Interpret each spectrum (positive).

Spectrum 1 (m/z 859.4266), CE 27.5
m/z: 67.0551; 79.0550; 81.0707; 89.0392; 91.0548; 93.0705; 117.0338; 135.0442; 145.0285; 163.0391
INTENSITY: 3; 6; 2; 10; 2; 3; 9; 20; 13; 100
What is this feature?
Unassigned.

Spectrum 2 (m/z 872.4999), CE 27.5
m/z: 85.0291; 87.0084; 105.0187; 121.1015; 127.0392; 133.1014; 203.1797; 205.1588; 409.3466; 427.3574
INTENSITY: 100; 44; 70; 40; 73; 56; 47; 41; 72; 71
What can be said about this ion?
C44H74NO16+; most likely C44H70O16 as [M+NH4]+. No structure assigned. (p = 0.99).
Peak assignments: 427.3574 C29H47O2+; 409.3466 C29H45O+; 205.1588 C14H21O+; 203.1797 C15H23+; 133.1014 C10H13+; 127.0392 C6H7O3+; 121.1015 C9H13+; 105.0187 C3H5O4+; 87.0084 C3H3O3+; 85.0291 C4H5O2+

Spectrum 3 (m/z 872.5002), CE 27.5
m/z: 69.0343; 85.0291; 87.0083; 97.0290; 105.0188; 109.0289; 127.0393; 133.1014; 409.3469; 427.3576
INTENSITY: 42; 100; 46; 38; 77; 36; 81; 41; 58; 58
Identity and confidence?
C44H74NO16+; most likely C44H70O16 as [M+NH4]+. No structure assigned. (p = 0.99).
Peak assignments: 427.3576 C29H47O2+; 409.3469 C29H45O+; 133.1014 C10H13+; 127.0393 C6H7O3+; 109.0289 C6H5O2+; 105.0188 C3H5O4+; 97.0290 C5H5O2+; 87.0083 C3H3O3+; 85.0291 C4H5O2+; 69.0343 C4H5O+

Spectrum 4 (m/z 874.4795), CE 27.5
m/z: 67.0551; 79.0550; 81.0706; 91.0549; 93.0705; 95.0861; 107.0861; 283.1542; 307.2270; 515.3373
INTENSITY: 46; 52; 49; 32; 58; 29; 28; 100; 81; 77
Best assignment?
C43H72NO17+; most likely C43H68O17 as [M+NH4]+. No structure assigned. (p = 0.98).
Peak assignments: 515.3373 C31H47O6+; 307.2270 C19H31O3+; 283.1542 C15H23O5+; 107.0861 C8H11+; 95.0861 C7H11+; 93.0705 C7H9+; 91.0549 C7H7+; 81.0706 C6H9+; 79.0550 C6H7+; 67.0551 C5H7+

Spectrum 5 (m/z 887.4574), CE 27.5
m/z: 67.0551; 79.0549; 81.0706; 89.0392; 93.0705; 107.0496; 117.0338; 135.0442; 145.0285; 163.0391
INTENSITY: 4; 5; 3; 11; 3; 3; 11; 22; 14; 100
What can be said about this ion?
Unknown.

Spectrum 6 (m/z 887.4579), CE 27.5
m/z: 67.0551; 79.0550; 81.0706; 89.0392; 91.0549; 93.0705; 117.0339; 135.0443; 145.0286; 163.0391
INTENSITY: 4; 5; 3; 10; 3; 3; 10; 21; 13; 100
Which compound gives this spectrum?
Not annotated.

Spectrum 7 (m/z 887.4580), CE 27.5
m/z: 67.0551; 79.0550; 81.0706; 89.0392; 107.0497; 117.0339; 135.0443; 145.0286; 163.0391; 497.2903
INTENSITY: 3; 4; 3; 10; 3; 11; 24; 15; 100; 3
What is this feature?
Unassigned.

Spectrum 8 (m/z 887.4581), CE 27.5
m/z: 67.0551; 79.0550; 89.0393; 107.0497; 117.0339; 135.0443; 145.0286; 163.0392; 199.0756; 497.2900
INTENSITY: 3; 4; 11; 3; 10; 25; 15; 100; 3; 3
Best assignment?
No annotation.

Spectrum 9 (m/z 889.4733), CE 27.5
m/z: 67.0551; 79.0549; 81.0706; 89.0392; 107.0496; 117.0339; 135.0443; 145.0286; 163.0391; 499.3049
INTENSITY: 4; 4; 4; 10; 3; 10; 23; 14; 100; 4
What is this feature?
Unknown.

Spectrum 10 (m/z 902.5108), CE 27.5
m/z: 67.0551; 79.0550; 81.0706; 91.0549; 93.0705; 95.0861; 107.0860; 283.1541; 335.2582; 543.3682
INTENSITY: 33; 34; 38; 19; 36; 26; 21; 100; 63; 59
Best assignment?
C45H76NO17+; most likely C45H72O17 as [M+NH4]+. No structure assigned. (p = 0.94).
Peak assignments: 543.3682 C33H51O6+; 335.2582 C21H35O3+; 283.1541 C15H23O5+; 107.0860 C8H11+; 95.0861 C7H11+; 93.0705 C7H9+; 91.0549 C7H7+; 81.0706 C6H9+; 79.0550 C6H7+; 67.0551 C5H7+

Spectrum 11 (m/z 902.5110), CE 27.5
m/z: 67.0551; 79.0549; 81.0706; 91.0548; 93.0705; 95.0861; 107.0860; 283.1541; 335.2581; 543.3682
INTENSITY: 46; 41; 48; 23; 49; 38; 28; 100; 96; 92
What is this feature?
C45H76NO17+; most likely C45H72O17 as [M+NH4]+. No structure assigned. (p = 0.94).
Peak assignments: 543.3682 C33H51O6+; 335.2581 C21H35O3+; 283.1541 C15H23O5+; 107.0860 C8H11+; 95.0861 C7H11+; 93.0705 C7H9+; 91.0548 C7H7+; 81.0706 C6H9+; 79.0549 C6H7+; 67.0551 C5H7+

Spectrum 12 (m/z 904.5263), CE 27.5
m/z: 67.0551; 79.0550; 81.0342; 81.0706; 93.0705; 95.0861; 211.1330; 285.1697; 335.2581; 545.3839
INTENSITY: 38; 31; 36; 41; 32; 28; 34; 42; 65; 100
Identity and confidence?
C45H78NO17+; most likely C45H74O17 as [M+NH4]+. No structure assigned. (p = 0.97).
Peak assignments: 545.3839 C33H53O6+; 335.2581 C21H35O3+; 285.1697 C15H25O5+; 211.1330 C12H19O3+; 95.0861 C7H11+; 93.0705 C7H9+; 81.0706 C6H9+; 81.0342 C5H5O+; 79.0550 C6H7+; 67.0551 C5H7+

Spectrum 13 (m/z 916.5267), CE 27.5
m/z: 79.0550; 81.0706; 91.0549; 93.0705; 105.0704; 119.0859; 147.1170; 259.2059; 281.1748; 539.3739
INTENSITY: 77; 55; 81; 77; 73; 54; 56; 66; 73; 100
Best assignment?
C46H78NO17+; most likely C46H74O17 as [M+NH4]+. No structure assigned. (p = 0.92).
Peak assignments: 539.3739 C34H51O5+; 281.1748 C16H25O4+; 259.2059 C18H27O+; 147.1170 C11H15+; 119.0859 C9H11+; 105.0704 C8H9+; 93.0705 C7H9+; 91.0549 C7H7+; 81.0706 C6H9+; 79.0550 C6H7+

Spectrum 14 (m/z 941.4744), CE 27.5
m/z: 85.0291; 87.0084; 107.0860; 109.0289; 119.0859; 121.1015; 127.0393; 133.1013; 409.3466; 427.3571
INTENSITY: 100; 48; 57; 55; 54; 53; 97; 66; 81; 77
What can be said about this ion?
C47H73O19+; most likely C47H72O19 as [M+H]+. No structure assigned. (p = 0.91).
Peak assignments: 427.3571 C29H47O2+; 409.3466 C29H45O+; 133.1013 C10H13+; 127.0393 C6H7O3+; 121.1015 C9H13+; 119.0859 C9H11+; 109.0289 C6H5O2+; 107.0860 C8H11+; 87.0084 C3H3O3+; 85.0291 C4H5O2+

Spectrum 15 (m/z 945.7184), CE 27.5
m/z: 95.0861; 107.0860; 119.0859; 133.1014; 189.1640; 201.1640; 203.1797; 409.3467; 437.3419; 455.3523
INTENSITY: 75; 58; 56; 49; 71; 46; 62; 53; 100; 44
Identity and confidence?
Composition C60H97O8+; not identified further. (p = 0.99).
Peak assignments: 455.3523 C30H47O3+; 437.3419 C30H45O2+; 409.3467 C29H45O+; 203.1797 C15H23+; 201.1640 C15H21+; 189.1640 C14H21+; 133.1014 C10H13+; 119.0859 C9H11+; 107.0860 C8H11+; 95.0861 C7H11+

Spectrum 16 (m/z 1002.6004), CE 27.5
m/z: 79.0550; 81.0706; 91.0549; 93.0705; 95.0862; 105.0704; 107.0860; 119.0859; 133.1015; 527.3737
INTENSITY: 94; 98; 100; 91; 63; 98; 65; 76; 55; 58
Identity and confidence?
Best ion formula, uncertain: C51H88NO18+. (p = 0.63).
Peak assignments: 133.1015 C10H13+; 119.0859 C9H11+; 107.0860 C8H11+; 105.0704 C8H9+; 95.0862 C7H11+; 93.0705 C7H9+; 91.0549 C7H7+; 81.0706 C6H9+; 79.0550 C6H7+

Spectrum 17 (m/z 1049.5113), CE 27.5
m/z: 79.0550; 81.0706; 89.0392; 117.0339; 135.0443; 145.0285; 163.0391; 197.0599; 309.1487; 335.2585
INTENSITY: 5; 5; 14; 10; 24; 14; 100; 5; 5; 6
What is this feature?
Unknown.

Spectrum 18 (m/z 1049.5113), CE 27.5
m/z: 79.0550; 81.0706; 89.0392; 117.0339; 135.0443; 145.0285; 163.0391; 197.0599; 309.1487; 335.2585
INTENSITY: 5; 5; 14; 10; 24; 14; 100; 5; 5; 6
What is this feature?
Not annotated.

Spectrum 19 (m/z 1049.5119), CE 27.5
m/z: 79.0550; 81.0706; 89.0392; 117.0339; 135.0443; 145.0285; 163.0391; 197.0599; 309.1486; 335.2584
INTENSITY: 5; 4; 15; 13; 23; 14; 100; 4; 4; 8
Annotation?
Not annotated.

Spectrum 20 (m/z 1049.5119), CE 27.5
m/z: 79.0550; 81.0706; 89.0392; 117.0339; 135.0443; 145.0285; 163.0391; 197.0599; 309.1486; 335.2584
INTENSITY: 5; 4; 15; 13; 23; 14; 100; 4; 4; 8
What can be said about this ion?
No confident match or formula.

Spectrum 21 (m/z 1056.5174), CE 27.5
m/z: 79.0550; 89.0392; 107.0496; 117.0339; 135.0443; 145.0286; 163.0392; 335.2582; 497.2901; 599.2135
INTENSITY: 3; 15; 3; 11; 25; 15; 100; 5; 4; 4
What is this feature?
No annotation.

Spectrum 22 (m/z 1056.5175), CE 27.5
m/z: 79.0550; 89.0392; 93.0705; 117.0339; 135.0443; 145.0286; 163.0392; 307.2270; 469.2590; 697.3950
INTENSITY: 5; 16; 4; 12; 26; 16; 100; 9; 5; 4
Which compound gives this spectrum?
No annotation.

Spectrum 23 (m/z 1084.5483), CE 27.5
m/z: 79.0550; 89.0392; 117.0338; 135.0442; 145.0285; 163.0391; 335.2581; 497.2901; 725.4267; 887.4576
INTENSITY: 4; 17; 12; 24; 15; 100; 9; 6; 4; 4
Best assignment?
No confident match or formula.

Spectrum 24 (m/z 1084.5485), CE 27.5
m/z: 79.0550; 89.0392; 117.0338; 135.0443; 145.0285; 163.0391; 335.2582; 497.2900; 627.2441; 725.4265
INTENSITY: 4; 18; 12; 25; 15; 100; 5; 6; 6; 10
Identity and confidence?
Unassigned.

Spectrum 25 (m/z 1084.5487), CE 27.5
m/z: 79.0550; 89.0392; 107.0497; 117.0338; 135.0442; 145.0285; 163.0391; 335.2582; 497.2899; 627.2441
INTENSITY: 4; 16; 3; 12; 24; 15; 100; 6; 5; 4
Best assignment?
Unknown.

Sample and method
Species named by the depositors: Perilla frutescens
Acquired on: Q Exactive
Project: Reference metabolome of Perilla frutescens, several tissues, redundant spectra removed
